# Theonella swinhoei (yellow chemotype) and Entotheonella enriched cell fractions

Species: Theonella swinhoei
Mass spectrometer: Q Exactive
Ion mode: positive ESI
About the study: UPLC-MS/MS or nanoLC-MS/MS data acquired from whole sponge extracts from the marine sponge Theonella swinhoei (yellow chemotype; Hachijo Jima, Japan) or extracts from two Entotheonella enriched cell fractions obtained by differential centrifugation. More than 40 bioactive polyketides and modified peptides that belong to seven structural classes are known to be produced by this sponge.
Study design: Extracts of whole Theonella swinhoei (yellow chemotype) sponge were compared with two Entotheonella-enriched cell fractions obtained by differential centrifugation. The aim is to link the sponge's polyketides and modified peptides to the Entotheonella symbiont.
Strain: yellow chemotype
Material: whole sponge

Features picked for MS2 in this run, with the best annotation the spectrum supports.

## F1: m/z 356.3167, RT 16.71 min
{57.0343, 3}
{57.0707, 9} [C4H9+]
{59.0500, 9} [C3H7O+]
{59.0612, 2}
{61.0112, 3}
{67.0550, 2}
{69.0706, 2}
{71.0863, 9} [C5H11+]
{73.0291, 1}
{74.0971, 9} [C4H12N+]
{75.0447, 4}
{79.0217, 6}
{81.0705, 3}
{83.0860, 4} [C6H11+]
{85.1017, 6} [C6H13+]
{87.0447, 6} [C4H7O2+]
{89.0603, 1}
{90.0556, 100} [C3H8NO2+]
{91.0584, 3}
{93.0373, 7}
{93.0552, 2}
{95.0165, 12}
{95.0864, 5} [C7H11+]
{97.1016, 3}
{101.0969, 2}
{103.0758, 36} [C5H11O2+]
{104.0791, 2}
{107.0526, 1}
{109.1021, 1}
{117.0734, 6}
{119.0706, 1}
{123.1170, 1}
{131.0886, 4}
{313.3291, 8}
Best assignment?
C21H42NO3+; most likely C21H41NO3 as [M+H]+. No structure assigned. Class: Carboxylic acids and derivatives.

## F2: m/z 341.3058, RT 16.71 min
{53.0031, 3}
{55.0551, 7} [C4H7+]
{57.0344, 29} [C3H5O+]
{57.0708, 100} [C4H9+]
{58.0741, 5}
{67.0550, 18} [C5H7+]
{69.0707, 22} [C5H9+]
{71.0864, 86} [C5H11+]
{72.0897, 5}
{74.0972, 4}
{81.0706, 28} [C6H9+]
{83.0862, 22} [C6H11+]
{85.0654, 1}
{85.1019, 58} [C6H13+]
{86.1052, 4}
{89.0603, 27}
{95.0861, 42} [C7H11+]
{96.0893, 4}
{97.0651, 1}
{97.1018, 21} [C7H13+]
{99.1173, 3}
{100.0762, 11}
{103.0760, 5} [C5H11O2+]
{109.1016, 23} [C8H13+]
{110.1049, 2}
{111.0805, 1}
{111.1173, 8} [C8H15+]
{117.0913, 1}
{121.1020, 1}
{123.1173, 10} [C9H15+]
{133.0861, 6}
{137.1327, 3}
{240.1053, 14}
{285.2786, 3}
{296.1685, 6}
{341.3053, 14} [precursor]
What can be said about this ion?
[M+H-H2O]+ of MG 18:0, C21H42O4.

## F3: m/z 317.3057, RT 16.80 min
{56.0504, 2}
{57.0344, 100} [C3H5O+]
{57.0708, 73} [C4H9+]
{58.0377, 3}
{58.0742, 2}
{67.0547, 1}
{69.0707, 5} [C5H9+]
{71.0863, 64} [C5H11+]
{72.0897, 2}
{75.0448, 93} [C3H7O2+]
{76.0482, 1}
{83.0495, 2}
{83.0861, 3}
{85.1019, 39} [C6H13+]
{86.1052, 2}
{93.0552, 46} [C3H9O3+]
{94.0587, 2}
{95.0860, 3}
{97.1018, 2} [C7H13+]
{98.0606, 2}
{109.1015, 2}
{111.1159, 1}
{121.1014, 2}
{123.9299, 1}
{135.1171, 2}
{171.9171, 1}
{259.2426, 2}
Which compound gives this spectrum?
Tentative: MG O-16:0 (C19H40O3, [M+H]+).

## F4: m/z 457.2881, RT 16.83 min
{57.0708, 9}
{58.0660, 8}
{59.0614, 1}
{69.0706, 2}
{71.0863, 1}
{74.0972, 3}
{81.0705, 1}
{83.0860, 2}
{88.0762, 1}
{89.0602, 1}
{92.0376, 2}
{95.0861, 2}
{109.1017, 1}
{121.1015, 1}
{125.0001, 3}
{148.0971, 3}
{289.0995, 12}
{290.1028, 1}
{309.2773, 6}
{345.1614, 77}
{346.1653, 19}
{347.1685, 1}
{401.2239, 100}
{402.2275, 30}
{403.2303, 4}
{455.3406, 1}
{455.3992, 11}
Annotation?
Unknown.

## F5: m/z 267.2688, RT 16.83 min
{53.0032, 2}
{54.9781, 2}
{55.0551, 12} [C4H7+]
{57.0708, 100} [C4H9+]
{59.0611, 4}
{67.0550, 31} [C5H7+]
{69.0707, 31} [C5H9+ (C13H26O lost)]
{71.0497, 3}
{71.0863, 80} [C5H11+ (C13H24O lost)]
{72.0899, 3}
{81.0705, 44} [C6H9+ (C12H26O lost)]
{83.0863, 30} [C6H11+ (C12H24O lost)]
{85.1018, 47} [C6H13+ (C12H22O lost)]
{86.0972, 6}
{86.1050, 3}
{89.0605, 3}
{90.9772, 10}
{92.0383, 3}
{93.0389, 2}
{93.0705, 3}
{95.0860, 73} [C7H11+ (C11H24O lost)]
{96.0890, 4}
{97.1017, 24} [C7H13+ (C11H22O lost)]
{98.9845, 28}
{105.0340, 3}
{107.0856, 3}
{109.1017, 37} [C8H13+ (C10H22O lost)]
{111.1173, 10} [C8H15+ (C10H20O lost)]
{123.1172, 14} [C9H15+ (C9H20O lost)]
{124.0875, 3}
{135.1172, 3}
{164.9846, 3}
{165.8478, 3}
{167.0833, 3}
{188.0005, 12}
{228.2311, 4}
Which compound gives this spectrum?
Ion formula C18H35O+; adduct and structure open.

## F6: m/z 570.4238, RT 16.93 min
{74.0972, 6}
{89.0603, 11} [C4H9O2+]
{133.0860, 5} [C6H13O3+]
{227.2005, 100} [C14H27O2+]
{228.2039, 15}
{229.2070, 2}
Which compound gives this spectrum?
C28H60NO10+; most likely C28H56O10 as [M+NH4]+. No structure assigned. Class: Fatty Acyls.
Ranked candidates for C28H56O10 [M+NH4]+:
0.62 CCCCCCCCCCCC(=O)OCCOCCOCCOCCOCCOCCOCCOCCO
0.38 none of these

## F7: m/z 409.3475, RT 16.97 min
{57.0707, 31} [C4H9+]
{69.0707, 27} [C5H9+]
{71.0863, 33} [C5H11+]
{74.0972, 58}
{79.0549, 22} [C6H7+]
{81.0705, 24} [C6H9+]
{83.0862, 25} [C6H11+]
{85.1019, 19} [C6H13+]
{93.0705, 25} [C7H9+]
{95.0861, 57} [C7H11+]
{97.1017, 31} [C7H13+]
{107.0858, 14} [C8H11+]
{109.1017, 24} [C8H13+]
{119.0856, 14} [C9H11+]
{131.0858, 15} [C10H11+]
{145.1010, 19} [C11H13+]
{157.1014, 17} [C12H13+]
{159.1172, 15} [C12H15+]
{169.1011, 52} [C13H13+]
{171.1171, 26} [C13H15+]
{183.1175, 23} [C14H15+]
{185.1331, 19} [C14H17+]
{195.1169, 16} [C15H15+]
{197.1327, 33} [C15H17+]
{209.1327, 30} [C16H17+]
{211.1480, 14} [C16H19+ (C13H26O lost)]
{223.1486, 36} [C17H19+ (C12H26O lost)]
{237.1638, 30} [C18H21+ (C11H24O lost)]
{251.1800, 20} [C19H23+ (C10H22O lost)]
{264.1873, 71} [C20H24+•]
{265.1935, 52}
{266.1977, 15}
{282.1977, 15} [C20H26O+•]
{391.3360, 100} [C29H43+ (H2O lost)]
{392.3387, 40}
{409.3454, 15} [precursor]
Annotation?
Ion formula C29H45O+; adduct and structure open. Class: Steroids and steroid derivatives.

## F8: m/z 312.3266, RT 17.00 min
{57.0707, 4} [C4H9+]
{67.0550, 1} [C5H7+]
{69.0707, 1} [C5H9+]
{71.0863, 3} [C5H11+]
{74.0972, 11} [C4H12N+]
{76.0400, 1}
{81.0705, 1} [C6H9+]
{83.0862, 1} [C6H11+]
{85.1019, 2} [C6H13+]
{89.0603, 1}
{95.0862, 1} [C7H11+]
{103.0758, 1}
{109.1014, 1} [C8H13+]
{121.1013, 1} [C9H13+ (C11H29NO lost)]
{144.1379, 1} [C8H18NO+ (C12H24 lost)]
{243.2320, 3}
{244.2356, 1}
{270.2795, 1} [C17H36NO+ (C3H6 lost)]
{310.3112, 1}
{312.3259, 100} [precursor]
What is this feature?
C20H42NO+; most likely C20H41NO as [M+H]+. No structure assigned.

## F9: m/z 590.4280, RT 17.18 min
{57.0707, 16} [C4H9+]
{58.9871, 2}
{59.0500, 6} [C3H7O+]
{59.0611, 4}
{61.0055, 3}
{71.0863, 48} [C5H11+]
{74.0972, 23}
{81.0703, 4}
{85.1018, 27} [C6H13+]
{87.0445, 9} [C4H7O2+]
{88.0761, 4}
{89.0603, 100}
{90.0639, 4}
{95.0857, 3}
{98.0972, 4}
{101.0710, 3}
{107.0711, 3}
{107.0856, 3}
{112.0435, 3}
{121.0653, 23} [C8H9O+]
{133.0859, 29}
{135.0804, 5} [C9H11O+]
{147.0806, 11} [C10H11O+]
{159.2018, 3}
{165.0909, 7} [C10H13O2+]
{177.1115, 3}
{179.0640, 24}
{180.0666, 3}
{197.1534, 6} [C12H21O2+]
{227.2008, 5} [C14H27O2+]
{238.2524, 4}
{247.2058, 23} [C17H27O+]
{248.2083, 3}
{250.2526, 5}
{291.2310, 5}
{293.7988, 3}
What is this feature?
Ion formula C31H60NO9+; adduct and structure open. Class: Phenol ethers.

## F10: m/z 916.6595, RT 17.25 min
{67.0551, 1}
{73.0292, 2}
{73.0657, 1}
{83.0498, 2}
{83.0861, 1}
{89.0603, 4}
{95.0858, 2}
{107.0496, 1}
{109.1017, 2}
{127.1118, 1}
{133.0860, 1}
{149.0597, 1}
{163.1119, 4} [C11H15O+]
{171.1380, 100} [C10H19O2+]
{172.1413, 13}
{219.1746, 1}
{227.2005, 96} [C14H27O2+]
{228.2038, 17}
{229.2065, 2}
{259.1692, 1}
{415.1746, 4}
{471.2379, 2}
{527.3005, 1}
What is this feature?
C46H94NO16+; most likely C46H90O16 as [M+NH4]+. No structure assigned.
Ranked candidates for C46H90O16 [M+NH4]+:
0.22 CCCCCCCCCCCC(=O)OCCOCCOCCOCCOCCOCCOCCOCCOCCOCCOCCOCCOCCOC(=O)CCCCCCC (in silico)
0.78 none of these

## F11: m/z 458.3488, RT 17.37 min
{57.0708, 26} [C4H9+]
{58.0660, 12}
{71.0863, 56} [C5H11+]
{72.0450, 5}
{74.0972, 6}
{81.0704, 3}
{83.0865, 3}
{85.1019, 39} [C6H13+]
{89.0603, 100}
{90.0634, 5}
{92.0439, 5}
{93.0707, 5} [C7H9+]
{95.0861, 5} [C7H11+]
{100.0762, 29}
{101.0717, 5}
{101.0797, 2}
{109.1015, 5} [C8H13+]
{121.0651, 78} [C8H9O+]
{122.0686, 5}
{123.1170, 3}
{133.0863, 33}
{134.0895, 3}
{139.0757, 3}
{147.0803, 4} [C10H11O+]
{165.0911, 39} [C10H13O2+]
{205.2317, 3}
{209.1187, 4}
{247.2053, 21}
{248.2090, 3}
{291.2318, 11}
{456.4013, 10}
What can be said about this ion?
Ion formula C25H48NO6+; adduct and structure open. Class: Benzene and substituted derivatives.

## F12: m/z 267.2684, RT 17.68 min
{53.0029, 2}
{55.0551, 11} [C4H7+]
{57.0708, 100} [C4H9+]
{58.0740, 5}
{67.0550, 27} [C5H7+]
{68.0583, 1}
{69.0706, 22} [C5H9+ (C13H26O lost)]
{70.0740, 1}
{71.0863, 78} [C5H11+ (C13H24O lost)]
{72.0895, 4}
{74.0971, 5}
{81.0705, 39} [C6H9+ (C12H26O lost)]
{82.0738, 4}
{83.0862, 22} [C6H11+ (C12H24O lost)]
{85.1018, 38} [C6H13+ (C12H22O lost)]
{86.0970, 1}
{86.1051, 3}
{93.0703, 1}
{95.0861, 56} [C7H11+ (C11H24O lost)]
{96.0894, 3}
{97.1017, 15} [C7H13+ (C11H22O lost)]
{98.9846, 4}
{109.1016, 24} [C8H13+ (C10H22O lost)]
{111.1171, 4} [C8H15+ (C10H20O lost)]
{123.1172, 8} [C9H15+ (C9H20O lost)]
{188.0003, 1}
{226.1576, 1}
{227.1399, 2}
{228.2321, 30}
Best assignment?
Ion formula C18H35O+; adduct and structure open. Class: Fatty Acyls.
